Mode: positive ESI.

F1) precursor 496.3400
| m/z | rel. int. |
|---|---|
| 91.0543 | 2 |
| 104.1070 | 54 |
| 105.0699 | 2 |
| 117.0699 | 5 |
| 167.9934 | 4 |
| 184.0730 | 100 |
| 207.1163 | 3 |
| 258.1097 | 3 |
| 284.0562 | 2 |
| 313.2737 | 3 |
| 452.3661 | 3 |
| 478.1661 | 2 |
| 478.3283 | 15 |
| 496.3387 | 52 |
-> LPC 16:0, C24H50NO7P, [M+H]+; lysophosphatidylcholine by its class-specific fragments. Branching and the place of the chain on the backbone are not determined. RT 1492 s.
Fragment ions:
104.1070 C5H14NO+
117.0699 C9H9+
184.0730 C5H15NO4P+
478.3283 C24H49NO6P+ (H2O lost)
496.3387 precursor

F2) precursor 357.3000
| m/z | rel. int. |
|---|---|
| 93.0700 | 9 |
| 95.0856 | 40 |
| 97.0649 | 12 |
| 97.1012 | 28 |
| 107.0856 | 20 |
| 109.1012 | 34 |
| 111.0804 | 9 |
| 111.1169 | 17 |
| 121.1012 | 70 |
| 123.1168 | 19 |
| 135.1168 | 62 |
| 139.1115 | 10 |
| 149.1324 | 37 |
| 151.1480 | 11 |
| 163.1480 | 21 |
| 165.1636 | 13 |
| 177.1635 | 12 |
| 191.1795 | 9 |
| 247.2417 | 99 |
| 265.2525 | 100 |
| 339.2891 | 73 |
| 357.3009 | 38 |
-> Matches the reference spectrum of MG 18:1: C21H40O4, ion [M+H]+. Compound class: monoacylglycerol. RT 1496 s.
Fragment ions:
93.0700 C7H9+
95.0856 C7H11+
97.0649 C6H9O+
97.1012 C7H13+
107.0856 C8H11+
109.1012 C8H13+
111.0804 C7H11O+
111.1169 C8H15+
121.1012 C9H13+
123.1168 C9H15+
135.1168 C10H15+
139.1115 C9H15O+
149.1324 C11H17+
151.1480 C11H19+
163.1480 C12H19+
165.1636 C12H21+
177.1635 C13H21+
191.1795 C14H23+
247.2417 C18H31+
265.2525 C18H33O+ (C3H8O3 lost)
339.2891 C21H39O3+ (H2O lost)
357.3009 precursor

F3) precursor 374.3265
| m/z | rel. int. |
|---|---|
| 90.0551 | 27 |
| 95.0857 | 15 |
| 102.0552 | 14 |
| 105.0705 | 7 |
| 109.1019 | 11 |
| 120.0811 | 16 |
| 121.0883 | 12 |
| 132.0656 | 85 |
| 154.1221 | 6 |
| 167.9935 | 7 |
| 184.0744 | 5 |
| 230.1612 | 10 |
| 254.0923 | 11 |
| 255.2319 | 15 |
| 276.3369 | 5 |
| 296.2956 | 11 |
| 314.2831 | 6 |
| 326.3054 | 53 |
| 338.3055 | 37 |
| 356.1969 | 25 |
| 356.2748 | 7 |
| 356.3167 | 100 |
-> Likely formula C21H43NO4 ([M+H]+, ion C21H44NO4+). (p = 0.91). RT 1501 s.
Fragment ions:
90.0551 C3H8NO2+
95.0857 C7H11+
102.0552 C4H8NO2+
105.0705 C8H9+
109.1019 C8H13+
120.0811 C8H10N+
121.0883 C8H11N+•
132.0656 C5H10NO3+
154.1221 C9H16NO+
255.2319 C16H31O2+
296.2956 C19H38NO+ (C2H6O3 lost)
326.3054 C20H40NO2+ (CH4O2 lost)
338.3055 C21H40NO2+ (2 H2O lost)
356.3167 C21H42NO3+ (H2O lost)

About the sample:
Source: Mus musculus; MERS coronavirus
Acquired on: LTQ Orbitrap Velos
Sample metadata: treatment: icMERS-CoV MA1 infection, 5x10^6 pfu; material: lung; dose: 5x10^6 pfu; method: lipidomics LC-MS/MS positive mode, LTQ Orbitrap Velos, HSS T3; strain: C57BL/6J-hDPP4; time: day 4
Study: Mouse lung lipidome response to an icMERS coronavirus MM001
